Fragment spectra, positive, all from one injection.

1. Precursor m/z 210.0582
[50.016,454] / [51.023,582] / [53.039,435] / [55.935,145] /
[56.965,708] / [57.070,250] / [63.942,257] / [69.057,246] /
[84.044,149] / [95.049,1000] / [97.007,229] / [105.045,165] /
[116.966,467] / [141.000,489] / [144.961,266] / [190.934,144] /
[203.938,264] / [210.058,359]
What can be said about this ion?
The ion is C10H12NO2S+. Another ion of the same compound would help confirm this. Elutes at 22 s.
Assigned peaks: 210.058 = C10H12NO2S+ precursor; 141.000 = C6H5O2S+ (loss of C4H7N); 95.049 = C6H7O+; 84.044 = C4H6NO+; 57.070 = C4H9+; 53.039 = C4H5+; 51.023 = C4H3+; 50.016 = C4H2+•

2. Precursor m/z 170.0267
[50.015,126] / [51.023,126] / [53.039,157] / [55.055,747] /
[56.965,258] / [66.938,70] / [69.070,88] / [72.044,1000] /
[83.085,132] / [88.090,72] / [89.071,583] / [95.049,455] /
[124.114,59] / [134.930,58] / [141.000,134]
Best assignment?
The ion is C7H8NO2S+. Possibly formed in the source. Elutes at 45 s.
Assigned peaks: 141.000 = C6H5O2S+ (loss of CH3N); 95.049 = C6H7O+ (loss of CHNOS); 72.044 = C3H6NO+ (loss of C4H2OS); 55.055 = C4H7+; 53.039 = C4H5+; 51.023 = C4H3+; 50.015 = C4H2+•

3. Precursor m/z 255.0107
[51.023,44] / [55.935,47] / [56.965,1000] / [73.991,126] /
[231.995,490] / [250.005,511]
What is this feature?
No annotation. Elutes at 56 s.

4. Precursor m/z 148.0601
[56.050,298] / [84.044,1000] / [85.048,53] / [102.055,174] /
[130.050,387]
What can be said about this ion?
[M+H]+ of C5H9NO4: glutamic acid, NC(CCC(=O)O)C(=O)O. Likely class: Carboxylic acids and derivatives. Elutes at 77 s.
Assigned peaks: 130.050 = C5H8NO3+ (loss of H2O); 102.055 = C4H8NO2+ (loss of CH2O2); 84.044 = C4H6NO+ (loss of CH2O2 + H2O); 56.050 = C3H6N+ (loss of C2H4O4)
Structure candidates for C5H9NO4 [M+H]+, most likely first: glutamic acid, NC(CCC(=O)O)C(=O)O (0.93); not listed (0.07)

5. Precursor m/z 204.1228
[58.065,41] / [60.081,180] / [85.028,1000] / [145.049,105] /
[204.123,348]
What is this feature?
Neutral formula C9H17NO4 ([M+H]+); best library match Acetylcarnitine, SMILES CC(=O)OC(CC(=O)[O-])C[N+](C)(C)C. Class: Fatty Acyls. Elutes at 78 s.
Assigned peaks: 204.123 = C9H18NO4+ precursor; 145.049 = C6H9O4+ (loss of C3H9N); 85.028 = C4H5O2+ acylcarnitine marker; 60.081 = C3H10N+ protonated trimethylamine; 58.065 = C3H8N+ dimethyliminium

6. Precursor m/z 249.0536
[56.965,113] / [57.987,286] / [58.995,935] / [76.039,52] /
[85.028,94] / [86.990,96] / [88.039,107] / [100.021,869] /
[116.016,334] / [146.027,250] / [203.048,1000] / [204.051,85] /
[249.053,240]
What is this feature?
Ion C8H13N2O5S+, likely [M+H]+ of C8H12N2O5S; structure open. Likely class: Carboxylic acids and derivatives. Elutes at 108 s.
Assigned peaks: 249.053 = C8H13N2O5S+ precursor; 203.048 = C7H11N2O3S+ (loss of CH2O2); 146.027 = C5H8NO2S+; 116.016 = C4H6NOS+; 100.021 = C4H6NS+; 88.039 = C3H6NO2+; 86.990 = C3H3OS+; 85.028 = C4H5O2+; 76.039 = C2H6NO2+; 58.995 = C2H3S+
Structure candidates for C8H12N2O5S [M+H]+, most likely first: O=C(O)CNC(=O)C1CSCC(C(=O)O)N1 (in silico) (0.09); CC1(C(=O)O)NC(C(=O)NCC(=O)O)CS1 (in silico) (0.08); not listed (0.83)

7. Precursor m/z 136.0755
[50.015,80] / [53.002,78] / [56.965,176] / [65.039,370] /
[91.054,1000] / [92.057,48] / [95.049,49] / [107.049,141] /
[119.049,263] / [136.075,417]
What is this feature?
The ion is C8H10NO+. Likely class: Phenols. Elutes at 119 s.
Assigned peaks: 136.075 = C8H10NO+ precursor; 119.049 = C8H7O+ (loss of NH3); 107.049 = C7H7O+ (loss of CH3N); 95.049 = C6H7O+ (loss of C2H3N); 91.054 = C7H7+ (loss of CH3NO); 65.039 = C5H5+ (loss of C3H5NO); 53.002 = C3HO+ (loss of C5H9N)

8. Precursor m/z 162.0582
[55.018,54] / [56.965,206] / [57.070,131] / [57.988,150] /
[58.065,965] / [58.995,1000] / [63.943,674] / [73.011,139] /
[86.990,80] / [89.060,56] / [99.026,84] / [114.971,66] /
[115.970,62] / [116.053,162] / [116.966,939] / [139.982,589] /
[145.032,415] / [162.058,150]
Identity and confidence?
Ion C6H12NO2S+, likely [M+H]+ of C6H11NO2S; structure open. Likely class: Carboxylic acids and derivatives. Elutes at 133 s.
Assigned peaks: 162.058 = C6H12NO2S+ precursor; 145.032 = C6H9O2S+ (loss of NH3); 116.053 = C5H10NS+ (loss of CH2O2); 99.026 = C5H7S+ (loss of CH5NO2); 89.060 = C4H9O2+ (loss of C2H3NS); 86.990 = C3H3OS+ (loss of C3H9NO); 73.011 = C3H5S+ (loss of C3H7NO2); 58.995 = C2H3S+; 58.065 = C3H8N+; 57.070 = C4H9+; 55.018 = C3H3O+
Structure candidates for C6H11NO2S [M+H]+, most likely first: CC1(C)NC(C(=O)O)CS1 (0.30); 2-ethyl-1,3-thiazolidine-4-carboxylic acid, CCC1NC(C(=O)O)CS1 (0.30); not listed (0.40)

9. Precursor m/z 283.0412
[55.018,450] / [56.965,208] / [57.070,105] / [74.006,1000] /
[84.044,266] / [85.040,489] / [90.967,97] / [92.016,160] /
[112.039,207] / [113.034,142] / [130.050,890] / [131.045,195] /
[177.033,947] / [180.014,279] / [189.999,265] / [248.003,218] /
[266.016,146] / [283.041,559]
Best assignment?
Ion C8H15N2O5S2+, likely [M+H]+ of C8H14N2O5S2; structure open. Likely class: Carboxylic acids and derivatives. Elutes at 142 s.
Assigned peaks: 283.041 = C8H15N2O5S2+ precursor; 266.016 = C8H12NO5S2+ (loss of NH3); 189.999 = C6H8NO2S2+ (loss of C2H7NO3); 180.014 = C5H10NO2S2+; 177.033 = C5H9N2O3S+; 131.045 = C4H7N2O3+; 130.050 = C5H8NO3+; 113.034 = C4H5N2O2+; 112.039 = C5H6NO2+; 92.016 = C2H6NOS+; 90.967 = C2H3S2+; 85.040 = C3H5N2O+; 84.044 = C4H6NO+; 74.006 = C2H4NS+; 57.070 = C4H9+; 55.018 = C3H3O+
Structure candidates for C8H14N2O5S2 [M+H]+, most likely first: NC(CSSCCC(=O)O)C(=O)NCC(=O)O (in silico) (0.22); not listed (0.78)

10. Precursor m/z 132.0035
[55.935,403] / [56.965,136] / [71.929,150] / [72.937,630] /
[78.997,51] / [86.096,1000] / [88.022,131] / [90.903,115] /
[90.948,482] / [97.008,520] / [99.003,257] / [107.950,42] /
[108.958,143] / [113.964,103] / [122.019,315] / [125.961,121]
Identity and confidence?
No confident match or formula. Elutes at 152 s.

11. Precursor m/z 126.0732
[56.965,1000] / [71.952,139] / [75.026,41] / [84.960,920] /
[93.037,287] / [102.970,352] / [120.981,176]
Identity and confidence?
Unassigned. Elutes at 208 s.

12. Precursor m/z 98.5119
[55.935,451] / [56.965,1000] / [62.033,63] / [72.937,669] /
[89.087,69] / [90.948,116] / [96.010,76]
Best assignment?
Unassigned. Elutes at 225 s.

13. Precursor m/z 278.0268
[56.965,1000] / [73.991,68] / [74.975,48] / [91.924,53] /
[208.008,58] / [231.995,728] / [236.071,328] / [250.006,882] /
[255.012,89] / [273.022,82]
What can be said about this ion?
Unknown. Elutes at 257 s.

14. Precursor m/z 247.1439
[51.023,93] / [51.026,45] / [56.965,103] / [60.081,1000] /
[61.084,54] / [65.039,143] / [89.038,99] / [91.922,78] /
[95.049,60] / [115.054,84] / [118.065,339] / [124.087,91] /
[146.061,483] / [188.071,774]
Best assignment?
C14H18N2O2, [M+H]+: Hypaphorine or an isomer (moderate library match). C[N+](C)(C)C(Cc1c[nH]c2ccccc12)C(=O)[O-]. Belongs to Carboxylic acids and derivatives. Elutes at 297 s.
Assigned peaks: 188.071 = C11H10NO2+ (loss of C3H9N); 146.061 = C9H8NO+; 118.065 = C8H8N+; 115.054 = C9H7+; 60.081 = C3H10N+

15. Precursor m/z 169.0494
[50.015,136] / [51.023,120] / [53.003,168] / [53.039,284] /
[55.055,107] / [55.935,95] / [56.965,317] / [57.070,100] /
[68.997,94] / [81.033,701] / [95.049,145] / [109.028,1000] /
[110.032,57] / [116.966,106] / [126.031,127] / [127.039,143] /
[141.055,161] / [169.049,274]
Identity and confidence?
Ion C8H9O4+, likely [M+H]+ of C8H8O4; structure open. Likely class: Phenols. Elutes at 310 s.
Assigned peaks: 169.049 = C8H9O4+ precursor; 141.055 = C7H9O3+ (loss of CO); 127.039 = C6H7O3+ (loss of C2H2O); 126.031 = C6H6O3+•; 109.028 = C6H5O2+ (loss of C2H4O2); 95.049 = C6H7O+ (loss of C2H2O3); 81.033 = C5H5O+ (loss of C3H4O3); 68.997 = C3HO2+; 55.055 = C4H7+; 53.039 = C4H5+; 53.003 = C3HO+; 51.023 = C4H3+; 50.015 = C4H2+•
Structure candidates for C8H8O4 [M+H]+, most likely first: 2,6-Dimethoxyquinone, COC1=CC(=O)C=C(OC)C1=O (0.43); 5-Hydroxyvanillin, COc1cc(C=O)cc(O)c1O (0.12); not listed (0.45)

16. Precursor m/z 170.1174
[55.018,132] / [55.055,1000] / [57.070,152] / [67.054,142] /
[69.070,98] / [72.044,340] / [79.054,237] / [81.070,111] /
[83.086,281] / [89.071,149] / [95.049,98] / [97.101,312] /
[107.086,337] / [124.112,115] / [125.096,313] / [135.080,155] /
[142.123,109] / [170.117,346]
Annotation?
Level 3: related to the [M+H-H2O]+ ion of Azelaic acid, O=C(O)CCCCCCCC(=O)O, with +HN -O (-0.9840 Da). That gives C9H16NO2+. Suggests O replaced by NH (such as acid to amide). The formula is firmer than the structure. Elutes at 347 s.
Assigned peaks: 170.117 = C9H16NO2+ precursor; 135.080 = C9H11O+ (loss of H2O + NH3); 125.096 = C8H13O+ (loss of CH3NO); 124.112 = C8H14N+ (loss of CH2O2); 107.086 = C8H11+ (loss of CH5NO2); 97.101 = C7H13+ (loss of C2H3NO2); 83.086 = C6H11+ (loss of C3H5NO2); 81.070 = C6H9+ (loss of C3H7NO2); 79.054 = C6H7+ (loss of C3H9NO2); 72.044 = C3H6NO+ (loss of C6H10O); 69.070 = C5H9+; 67.054 = C5H7+; 55.055 = C4H7+; 55.018 = C3H3O+

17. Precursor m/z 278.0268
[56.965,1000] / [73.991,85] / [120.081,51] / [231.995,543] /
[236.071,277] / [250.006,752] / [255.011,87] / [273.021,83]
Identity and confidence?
Not annotated. Elutes at 364 s.

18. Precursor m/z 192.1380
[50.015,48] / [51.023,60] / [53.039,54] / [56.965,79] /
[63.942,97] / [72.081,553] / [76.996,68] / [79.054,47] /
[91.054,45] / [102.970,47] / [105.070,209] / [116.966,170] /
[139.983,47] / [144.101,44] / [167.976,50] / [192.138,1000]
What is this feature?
The ion is C12H18NO+. Elutes at 381 s.
Assigned peaks: 192.138 = C12H18NO+ precursor; 105.070 = C8H9+ (loss of C4H9NO); 91.054 = C7H7+; 79.054 = C6H7+; 72.081 = C4H10N+; 53.039 = C4H5+; 51.023 = C4H3+

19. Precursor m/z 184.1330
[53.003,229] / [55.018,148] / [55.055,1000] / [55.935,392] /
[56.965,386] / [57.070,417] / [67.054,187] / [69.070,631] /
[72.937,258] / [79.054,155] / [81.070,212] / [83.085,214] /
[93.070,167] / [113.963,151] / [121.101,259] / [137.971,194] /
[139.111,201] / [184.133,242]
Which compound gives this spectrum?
The ion is C10H18NO2+. Elutes at 398 s.
Assigned peaks: 184.133 = C10H18NO2+ precursor; 139.111 = C9H15O+ (loss of CH3NO); 121.101 = C9H13+ (loss of CH5NO2); 93.070 = C7H9+ (loss of C3H9NO2); 83.085 = C6H11+; 81.070 = C6H9+; 79.054 = C6H7+; 69.070 = C5H9+; 67.054 = C5H7+; 57.070 = C4H9+; 55.055 = C4H7+; 55.018 = C3H3O+; 53.003 = C3HO+

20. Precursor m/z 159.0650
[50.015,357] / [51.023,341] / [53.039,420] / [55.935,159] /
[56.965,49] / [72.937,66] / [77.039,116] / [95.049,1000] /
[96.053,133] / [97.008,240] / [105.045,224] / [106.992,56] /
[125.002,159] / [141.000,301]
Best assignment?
The ion is C7H11O4+. Possibly formed in the source. Elutes at 412 s.
Assigned peaks: 95.049 = C6H7O+ (loss of CH2O2 + H2O); 77.039 = C6H5+ (loss of CH6O4); 53.039 = C4H5+; 51.023 = C4H3+; 50.015 = C4H2+•

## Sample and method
Species: Homo sapiens
Instrument: Q Exactive
Clinical group: first episode psychosis
Material: plasma
Data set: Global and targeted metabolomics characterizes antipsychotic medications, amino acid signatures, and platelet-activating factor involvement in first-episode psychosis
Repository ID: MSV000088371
